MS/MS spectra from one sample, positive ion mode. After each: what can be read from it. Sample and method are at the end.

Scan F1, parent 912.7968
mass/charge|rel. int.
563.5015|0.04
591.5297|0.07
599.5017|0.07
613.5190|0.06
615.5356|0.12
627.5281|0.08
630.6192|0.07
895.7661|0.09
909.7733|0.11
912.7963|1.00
The ion is C58H106NO6+. Retention 628 s.
Peaks:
  563.5015 C36H67O4+
  599.5017 C39H67O4+
  613.5190 C40H69O4+
  615.5356 C40H71O4+
  630.6192 C42H80NO2+
  912.7963 C58H106NO6+ (precursor)

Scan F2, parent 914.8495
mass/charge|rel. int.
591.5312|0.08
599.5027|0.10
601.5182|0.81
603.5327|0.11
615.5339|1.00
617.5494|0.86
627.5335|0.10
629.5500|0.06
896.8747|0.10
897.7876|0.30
Best formula C59H108O5 as [M+NH4]+; not identified further. Retention 629 s.
Peaks:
  601.5182 C39H69O4+
  603.5327 C39H71O4+
  615.5339 C40H71O4+
  617.5494 C40H73O4+
  629.5500 C41H73O4+

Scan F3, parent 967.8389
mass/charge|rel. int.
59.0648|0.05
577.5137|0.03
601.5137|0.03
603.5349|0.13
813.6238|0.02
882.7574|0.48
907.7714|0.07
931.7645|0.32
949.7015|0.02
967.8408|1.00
The ion is C61H111N2O6+. This ion alone may not settle the call. Retention 629 s.
Peaks:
  601.5137 C34H69N2O6+
  882.7574 C56H100NO6+ (loss of C5H11N)
  907.7714 C59H103O6+ (loss of C2H8N2)
  967.8408 C61H111N2O6+ (precursor)

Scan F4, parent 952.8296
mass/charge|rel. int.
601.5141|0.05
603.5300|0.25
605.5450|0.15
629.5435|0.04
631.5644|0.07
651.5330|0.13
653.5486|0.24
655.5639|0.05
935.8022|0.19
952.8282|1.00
[M+NH4]+ of TG 58:6, C61H106O6 (rule-based lipid annotation). Retention 631 s.
Peaks:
  631.5644 C41H75O4+
  651.5330 C43H71O4+
  653.5486 C43H73O4+
  655.5639 C43H75O4+
  935.8022 C61H107O6+ (loss of NH3)
  952.8282 C61H110NO6+ (precursor)

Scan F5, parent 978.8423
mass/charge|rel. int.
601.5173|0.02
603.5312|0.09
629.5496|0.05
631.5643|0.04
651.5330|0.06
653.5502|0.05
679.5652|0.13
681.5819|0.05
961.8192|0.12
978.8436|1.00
triacylglycerol; TG 60:7; C63H108O6; [M+NH4]+. Retention 631 s.
Peaks:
  601.5173 C39H69O4+
  629.5496 C41H73O4+
  631.5643 C41H75O4+
  651.5330 C43H71O4+
  653.5502 C43H73O4+
  679.5652 C45H75O4+
  681.5819 C45H77O4+
  961.8192 C63H109O6+ (loss of NH3)
  978.8436 C63H112NO6+ (precursor)

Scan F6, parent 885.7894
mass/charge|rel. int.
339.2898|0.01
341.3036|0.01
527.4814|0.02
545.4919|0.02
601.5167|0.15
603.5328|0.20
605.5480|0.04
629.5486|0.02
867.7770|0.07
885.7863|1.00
Tentative composition C57H105O6+. Retention 634 s.
Peaks:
  339.2898 C21H39O3+
  341.3036 C21H41O3+
  527.4814 C36H63O2+
  545.4919 C36H65O3+
  601.5167 C39H69O4+
  603.5328 C39H71O4+
  605.5480 C39H73O4+
  629.5486 C41H73O4+
  867.7770 C57H103O5+ (loss of H2O)
  885.7863 C57H105O6+ (precursor)

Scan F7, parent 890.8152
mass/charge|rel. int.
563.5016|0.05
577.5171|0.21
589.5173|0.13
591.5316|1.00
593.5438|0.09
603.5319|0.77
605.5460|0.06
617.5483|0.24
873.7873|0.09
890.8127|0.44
Lipid: TG 53:2 (C56H104O6, [M+NH4]+). Only the total of carbons and double bonds is known. Retention 635 s.
Peaks:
  563.5016 C36H67O4+
  577.5171 C37H69O4+
  589.5173 C38H69O4+
  591.5316 C38H71O4+
  603.5319 C39H71O4+
  617.5483 C40H73O4+
  873.7873 C56H105O6+ (loss of NH3)
  890.8127 C56H108NO6+ (precursor)

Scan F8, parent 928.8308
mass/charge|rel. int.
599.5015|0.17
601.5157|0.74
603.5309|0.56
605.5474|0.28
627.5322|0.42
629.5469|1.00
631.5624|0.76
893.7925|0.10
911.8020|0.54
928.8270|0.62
Lipid: TG 56:4 (C59H106O6, [M+NH4]+). Retention 636 s.
Peaks:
  599.5015 C39H67O4+
  605.5474 C39H73O4+
  627.5322 C41H71O4+
  893.7925 C59H105O5+ (loss of H2O + NH3)
  911.8020 C59H107O6+ (loss of NH3)
  928.8270 C59H110NO6+ (precursor)

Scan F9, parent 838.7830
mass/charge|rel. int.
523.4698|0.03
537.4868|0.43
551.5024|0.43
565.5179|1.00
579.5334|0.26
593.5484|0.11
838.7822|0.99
[M+NH4]+ of TG 49:0, C52H100O6 (rule-based lipid annotation). Retention 638 s.
Peaks:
  537.4868 C34H65O4+
  551.5024 C35H67O4+
  565.5179 C36H69O4+
  579.5334 C37H71O4+
  593.5484 C38H73O4+
  838.7822 C52H104NO6+ (precursor)

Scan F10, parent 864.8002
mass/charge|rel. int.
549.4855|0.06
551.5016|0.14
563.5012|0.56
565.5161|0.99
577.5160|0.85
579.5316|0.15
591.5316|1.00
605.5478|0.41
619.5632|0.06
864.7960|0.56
Lipid: TG 51:1 (C54H102O6, [M+NH4]+). Retention 638 s.
Peaks:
  549.4855 C35H65O4+
  551.5016 C35H67O4+
  563.5012 C36H67O4+
  565.5161 C36H69O4+
  577.5160 C37H69O4+
  591.5316 C38H71O4+
  605.5478 C39H73O4+
  619.5632 C40H75O4+
  864.7960 C54H106NO6+ (precursor)

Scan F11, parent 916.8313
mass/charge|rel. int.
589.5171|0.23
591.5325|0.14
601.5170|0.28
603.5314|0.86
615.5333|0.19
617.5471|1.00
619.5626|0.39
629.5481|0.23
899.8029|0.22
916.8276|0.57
[M+NH4]+ of TG 55:3, C58H106O6 (rule-based lipid annotation). Retention 638 s.
Peaks:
  589.5171 C38H69O4+
  591.5325 C38H71O4+
  601.5170 C39H69O4+
  615.5333 C40H71O4+
  629.5481 C41H73O4+
  899.8029 C58H107O6+ (loss of NH3)
  916.8276 C58H110NO6+ (precursor)

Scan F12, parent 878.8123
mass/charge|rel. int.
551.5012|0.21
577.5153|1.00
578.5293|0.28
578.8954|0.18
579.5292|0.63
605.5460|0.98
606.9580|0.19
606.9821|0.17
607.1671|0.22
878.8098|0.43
Level 3: TG 52:1 | C55H104O6 | [M+NH4]+. Retention 641 s.
Peaks:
  551.5012 C35H67O4+
  878.8098 C55H108NO6+ (precursor)

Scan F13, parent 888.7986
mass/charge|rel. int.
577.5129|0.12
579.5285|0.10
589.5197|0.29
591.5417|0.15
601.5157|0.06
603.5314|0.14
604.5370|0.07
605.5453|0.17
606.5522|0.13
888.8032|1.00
Level 3: TG 53:3 | C56H102O6 | [M+NH4]+. Retention 641 s.
Peaks:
  589.5197 C38H69O4+
  888.8032 C56H106NO6+ (precursor)

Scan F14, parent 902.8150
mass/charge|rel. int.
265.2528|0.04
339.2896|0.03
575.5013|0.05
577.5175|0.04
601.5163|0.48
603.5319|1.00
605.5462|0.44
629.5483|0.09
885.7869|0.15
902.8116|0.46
Lipid: TG 54:3 (C57H104O6, [M+NH4]+). Retention 641 s.
Peaks:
  265.2528 C18H33O+
  575.5013 C37H67O4+
  577.5175 C37H69O4+
  601.5163 C39H69O4+
  603.5319 C39H71O4+
  629.5483 C41H73O4+
  885.7869 C57H105O6+ (loss of NH3)
  902.8116 C57H108NO6+ (precursor)

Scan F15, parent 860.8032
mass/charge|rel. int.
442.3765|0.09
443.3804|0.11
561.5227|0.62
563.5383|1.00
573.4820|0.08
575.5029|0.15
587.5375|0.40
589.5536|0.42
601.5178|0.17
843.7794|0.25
C55H106NO5+; most likely C55H102O5 as [M+NH4]+. No structure assigned. Class: Glycerolipids. Retention 643 s.
Peaks:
  561.5227 C37H69O3+
  563.5383 C37H71O3+
  575.5029 C37H67O4+
  587.5375 C39H71O3+
  589.5536 C39H73O3+
  843.7794 C55H103O5+ (loss of NH3)

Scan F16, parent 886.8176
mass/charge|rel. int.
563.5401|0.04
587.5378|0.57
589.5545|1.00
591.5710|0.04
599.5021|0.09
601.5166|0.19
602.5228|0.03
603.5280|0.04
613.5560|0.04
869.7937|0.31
C57H108NO5+; most likely C57H104O5 as [M+NH4]+. No structure assigned. Class: Glycerolipids. Retention 643 s.
Peaks:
  563.5401 C37H71O3+
  587.5378 C39H71O3+
  589.5545 C39H73O3+
  591.5710 C39H75O3+
  601.5166 C39H69O4+
  869.7937 C57H105O5+ (loss of NH3)

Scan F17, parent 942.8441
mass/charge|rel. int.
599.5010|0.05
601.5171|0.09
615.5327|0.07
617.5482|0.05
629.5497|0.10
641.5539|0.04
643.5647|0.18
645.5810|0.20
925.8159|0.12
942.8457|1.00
The ion is C60H112NO6+. Retention 644 s.
Peaks:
  599.5010 C39H67O4+
  601.5171 C39H69O4+
  615.5327 C40H71O4+
  617.5482 C40H73O4+
  629.5497 C41H73O4+
  641.5539 C42H73O4+
  643.5647 C42H75O4+
  645.5810 C42H77O4+
  942.8457 C60H112NO6+ (precursor)

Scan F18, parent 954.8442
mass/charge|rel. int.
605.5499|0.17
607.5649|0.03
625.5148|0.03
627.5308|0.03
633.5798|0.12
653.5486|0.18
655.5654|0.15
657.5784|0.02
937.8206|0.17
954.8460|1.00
[M+NH4]+ of TG 58:5, C61H108O6 (rule-based lipid annotation). Retention 644 s.
Peaks:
  605.5499 C39H73O4+
  607.5649 C39H75O4+
  633.5798 C41H77O4+
  653.5486 C43H73O4+
  655.5654 C43H75O4+
  657.5784 C43H77O4+
  937.8206 C61H109O6+ (loss of NH3)
  954.8460 C61H112NO6+ (precursor)

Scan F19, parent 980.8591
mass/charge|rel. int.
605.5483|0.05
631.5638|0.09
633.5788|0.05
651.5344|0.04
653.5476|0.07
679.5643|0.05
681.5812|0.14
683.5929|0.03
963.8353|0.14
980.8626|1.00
Level 3: TG 60:6 | C63H110O6 | [M+NH4]+. Only the total of carbons and double bonds is known. Retention 644 s.
Peaks:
  605.5483 C39H73O4+
  631.5638 C41H75O4+
  633.5788 C41H77O4+
  651.5344 C43H71O4+
  653.5476 C43H73O4+
  679.5643 C45H75O4+
  681.5812 C45H77O4+
  963.8353 C63H111O6+ (loss of NH3)
  980.8626 C63H114NO6+ (precursor)

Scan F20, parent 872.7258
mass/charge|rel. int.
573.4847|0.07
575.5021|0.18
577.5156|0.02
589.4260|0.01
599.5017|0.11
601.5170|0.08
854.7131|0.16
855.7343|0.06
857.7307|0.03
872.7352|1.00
Not annotated. Retention 645 s.

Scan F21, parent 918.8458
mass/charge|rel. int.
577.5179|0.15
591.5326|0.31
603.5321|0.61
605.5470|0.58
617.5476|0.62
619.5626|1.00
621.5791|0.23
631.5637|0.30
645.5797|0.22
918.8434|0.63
triacylglycerol; TG 55:2; C58H108O6; [M+NH4]+. Only the total of carbons and double bonds is known. Retention 651 s.
Peaks:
  577.5179 C37H69O4+
  591.5326 C38H71O4+
  603.5321 C39H71O4+
  617.5476 C40H73O4+
  621.5791 C40H77O4+
  631.5637 C41H75O4+
  645.5797 C42H77O4+
  918.8434 C58H112NO6+ (precursor)

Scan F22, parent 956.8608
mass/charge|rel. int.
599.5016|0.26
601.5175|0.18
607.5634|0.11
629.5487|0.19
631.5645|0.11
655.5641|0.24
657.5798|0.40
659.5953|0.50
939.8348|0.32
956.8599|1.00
Level 3: TG 58:4 | C61H110O6 | [M+NH4]+. Retention 652 s.
Peaks:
  599.5016 C39H67O4+
  601.5175 C39H69O4+
  607.5634 C39H75O4+
  629.5487 C41H73O4+
  631.5645 C41H75O4+
  655.5641 C43H75O4+
  657.5798 C43H77O4+
  659.5953 C43H79O4+
  939.8348 C61H111O6+ (loss of NH3)
  956.8599 C61H114NO6+ (precursor)

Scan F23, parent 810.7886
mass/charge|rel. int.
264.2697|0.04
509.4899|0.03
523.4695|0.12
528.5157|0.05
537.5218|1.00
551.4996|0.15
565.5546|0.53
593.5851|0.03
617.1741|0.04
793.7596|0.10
Tentative composition C51H104NO5+. Retention 653 s.
Peaks:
  537.5218 C35H69O3+
  565.5546 C37H73O3+

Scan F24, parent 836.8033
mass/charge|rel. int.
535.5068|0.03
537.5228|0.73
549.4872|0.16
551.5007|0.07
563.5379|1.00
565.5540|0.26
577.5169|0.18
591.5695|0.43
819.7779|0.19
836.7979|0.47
Tentative composition C53H106NO5+. Retention 653 s.
Peaks:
  537.5228 C35H69O3+
  551.5007 C35H67O4+
  563.5379 C37H71O3+
  565.5540 C37H73O3+
  591.5695 C39H75O3+
  819.7779 C53H103O5+ (loss of NH3)
  836.7979 C53H106NO5+ (precursor)

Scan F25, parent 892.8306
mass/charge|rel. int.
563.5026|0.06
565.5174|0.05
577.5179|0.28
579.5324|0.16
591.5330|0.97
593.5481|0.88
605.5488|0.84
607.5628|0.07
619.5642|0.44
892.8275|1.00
[M+NH4]+ of TG 53:1, C56H106O6 (rule-based lipid annotation). Sum composition; the individual chains are not resolved. Retention 653 s.
Peaks:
  563.5026 C36H67O4+
  565.5174 C36H69O4+
  577.5179 C37H69O4+
  579.5324 C37H71O4+
  591.5330 C38H71O4+
  593.5481 C38H73O4+
  605.5488 C39H73O4+
  607.5628 C39H75O4+
  619.5642 C40H75O4+
  892.8275 C56H110NO6+ (precursor)

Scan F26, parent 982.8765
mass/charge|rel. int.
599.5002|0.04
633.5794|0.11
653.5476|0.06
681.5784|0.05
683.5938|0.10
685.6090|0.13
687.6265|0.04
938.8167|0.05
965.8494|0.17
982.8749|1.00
The ion is C63H116NO6+. Class: Glycerolipids. Retention 654 s.
Peaks:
  633.5794 C41H77O4+
  653.5476 C43H73O4+
  681.5784 C45H77O4+
  683.5938 C45H79O4+
  687.6265 C45H83O4+
  938.8167 C60H108NO6+ (loss of C3H8)
  965.8494 C63H113O6+ (loss of NH3)
  982.8749 C63H116NO6+ (precursor)

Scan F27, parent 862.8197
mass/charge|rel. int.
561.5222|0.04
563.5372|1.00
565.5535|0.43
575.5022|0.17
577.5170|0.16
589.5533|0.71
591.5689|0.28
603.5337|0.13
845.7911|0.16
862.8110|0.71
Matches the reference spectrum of TG O-52:2: C55H104O5, ion [M+NH4]+. Retention 656 s.
Peaks:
  561.5222 C37H69O3+
  563.5372 C37H71O3+
  577.5170 C37H69O4+
  589.5533 C39H73O3+
  591.5689 C39H75O3+

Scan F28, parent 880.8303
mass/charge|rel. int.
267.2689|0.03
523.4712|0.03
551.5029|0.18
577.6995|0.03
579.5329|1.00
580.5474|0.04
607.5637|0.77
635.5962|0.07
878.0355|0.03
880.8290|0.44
Level 3: TG 52:0 | C55H106O6 | [M+NH4]+. Retention 656 s.
Peaks:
  551.5029 C35H67O4+
  579.5329 C37H71O4+
  607.5637 C39H75O4+
  635.5962 C41H79O4+
  880.8290 C55H110NO6+ (precursor)

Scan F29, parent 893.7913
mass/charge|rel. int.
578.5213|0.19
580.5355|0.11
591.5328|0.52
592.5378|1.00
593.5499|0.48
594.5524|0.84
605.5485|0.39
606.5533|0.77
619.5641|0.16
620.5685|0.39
Tentative composition C57H106NaO5+. Retention 656 s.

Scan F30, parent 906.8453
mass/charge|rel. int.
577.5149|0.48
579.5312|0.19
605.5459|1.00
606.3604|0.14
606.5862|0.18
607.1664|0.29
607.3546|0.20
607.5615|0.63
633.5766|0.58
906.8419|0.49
triacylglycerol; TG 54:1; C57H108O6; [M+NH4]+. Sum composition; the individual chains are not resolved. Retention 656 s.
Peaks:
  606.5862 C39H76NO3+
  906.8419 C57H112NO6+ (precursor)

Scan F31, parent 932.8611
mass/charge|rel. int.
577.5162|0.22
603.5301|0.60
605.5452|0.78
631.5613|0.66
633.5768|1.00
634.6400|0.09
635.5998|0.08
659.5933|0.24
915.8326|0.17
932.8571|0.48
[M+NH4]+ of TG 56:2, C59H110O6 (rule-based lipid annotation). Retention 656 s.
Peaks:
  577.5162 C37H69O4+
  635.5998 C41H79O4+
  932.8571 C59H114NO6+ (precursor)

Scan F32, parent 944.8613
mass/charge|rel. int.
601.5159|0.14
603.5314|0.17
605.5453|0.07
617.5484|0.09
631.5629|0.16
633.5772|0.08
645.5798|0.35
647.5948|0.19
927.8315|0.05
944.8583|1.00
Lipid: TG 57:3 (C60H110O6, [M+NH4]+). Retention 657 s.
Peaks:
  601.5159 C39H69O4+
  617.5484 C40H73O4+
  631.5629 C41H75O4+
  645.5798 C42H77O4+
  647.5948 C42H79O4+
  944.8583 C60H114NO6+ (precursor)

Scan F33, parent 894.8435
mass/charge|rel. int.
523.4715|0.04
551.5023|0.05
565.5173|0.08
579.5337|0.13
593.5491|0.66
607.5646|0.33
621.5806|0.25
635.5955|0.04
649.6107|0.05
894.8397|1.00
Lipid: TG 53:0 (C56H108O6, [M+NH4]+). Retention 663 s.
Peaks:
  523.4715 C33H63O4+
  551.5023 C35H67O4+
  565.5173 C36H69O4+
  579.5337 C37H71O4+
  593.5491 C38H73O4+
  607.5646 C39H75O4+
  621.5806 C40H77O4+
  635.5955 C41H79O4+
  649.6107 C42H81O4+
  894.8397 C56H112NO6+ (precursor)

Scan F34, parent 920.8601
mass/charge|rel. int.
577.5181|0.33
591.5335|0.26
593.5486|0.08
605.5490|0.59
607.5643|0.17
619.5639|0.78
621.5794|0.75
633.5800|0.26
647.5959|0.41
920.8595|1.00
[M+NH4]+ of TG 55:1, C58H110O6 (rule-based lipid annotation). Retention 664 s.
Peaks:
  577.5181 C37H69O4+
  591.5335 C38H71O4+
  593.5486 C38H73O4+
  605.5490 C39H73O4+
  607.5643 C39H75O4+
  619.5639 C40H75O4+
  621.5794 C40H77O4+
  633.5800 C41H77O4+
  647.5959 C42H79O4+
  920.8595 C58H114NO6+ (precursor)

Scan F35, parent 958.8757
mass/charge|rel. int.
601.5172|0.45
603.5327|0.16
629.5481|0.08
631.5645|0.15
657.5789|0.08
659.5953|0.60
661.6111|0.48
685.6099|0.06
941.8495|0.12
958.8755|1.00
Level 3: TG 58:3 | C61H112O6 | [M+NH4]+. Retention 664 s.
Peaks:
  601.5172 C39H69O4+
  603.5327 C39H71O4+
  629.5481 C41H73O4+
  631.5645 C41H75O4+
  657.5789 C43H77O4+
  659.5953 C43H79O4+
  661.6111 C43H81O4+
  685.6099 C45H81O4+
  941.8495 C61H113O6+ (loss of NH3)
  958.8755 C61H116NO6+ (precursor)

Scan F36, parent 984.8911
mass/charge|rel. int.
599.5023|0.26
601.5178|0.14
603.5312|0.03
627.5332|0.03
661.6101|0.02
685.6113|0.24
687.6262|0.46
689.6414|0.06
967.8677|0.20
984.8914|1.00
[M+NH4]+ of TG 60:4, C63H114O6 (rule-based lipid annotation). Retention 664 s.
Peaks:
  599.5023 C39H67O4+
  601.5178 C39H69O4+
  627.5332 C41H71O4+
  661.6101 C43H81O4+
  685.6113 C45H81O4+
  687.6262 C45H83O4+
  689.6414 C45H85O4+
  967.8677 C63H115O6+ (loss of NH3)
  984.8914 C63H118NO6+ (precursor)

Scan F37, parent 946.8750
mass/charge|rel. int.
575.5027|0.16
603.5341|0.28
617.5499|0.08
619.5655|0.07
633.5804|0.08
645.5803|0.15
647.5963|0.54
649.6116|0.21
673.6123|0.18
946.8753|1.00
[M+NH4]+ of TG 57:2, C60H112O6 (rule-based lipid annotation). Only the total of carbons and double bonds is known. Retention 666 s.
Peaks:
  575.5027 C37H67O4+
  603.5341 C39H71O4+
  617.5499 C40H73O4+
  619.5655 C40H75O4+
  633.5804 C41H77O4+
  645.5803 C42H77O4+
  647.5963 C42H79O4+
  649.6116 C42H81O4+
  673.6123 C44H81O4+
  946.8753 C60H116NO6+ (precursor)

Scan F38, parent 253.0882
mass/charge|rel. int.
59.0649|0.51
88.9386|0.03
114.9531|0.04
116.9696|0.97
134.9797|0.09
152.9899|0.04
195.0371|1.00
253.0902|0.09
No confident match or formula. Retention 667 s.

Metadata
Organism: Homo sapiens
This injection: method: QTOF positive mode; material: white subcutaneous adipose tissue
Data set: Metabolomics Workbench ST000662 - GNPS - Lipidomics of hormone-sensitive lipase variants
